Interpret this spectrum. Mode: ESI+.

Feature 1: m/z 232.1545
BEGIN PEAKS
70.0654 = 18 [C4H8N+]
74.0603 = 100 [C3H8NO+]
84.0810 = 18 [C5H10N+]
84.9598 = 31
86.0965 = 29 [C5H12N+]
99.0441 = 24 [C5H7O2+]
112.0757 = 29 [C6H10NO+]
126.0914 = 43 [C7H12NO+]
132.1019 = 40 [C6H14NO2+]
173.0808 = 53 [C8H13O4+ (C3H9N lost)]
187.1440 = 32
214.1441 = 17 [C11H20NO3+ (H2O lost)]
215.0900 = 19
232.1541 = 34 [precursor]
END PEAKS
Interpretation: Ion formula C11H22NO4+; adduct and structure open. Confidence 0.99. It comes off at 35 s.

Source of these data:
Sample origin: Homo sapiens
MS platform: Q Exactive
Material: arm skin swab
Extract: ethanol-water (9:1)
Method: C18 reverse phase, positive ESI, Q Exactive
Time: day 7
Keywords: SEED, untargeted metabolomics, fecal
MassIVE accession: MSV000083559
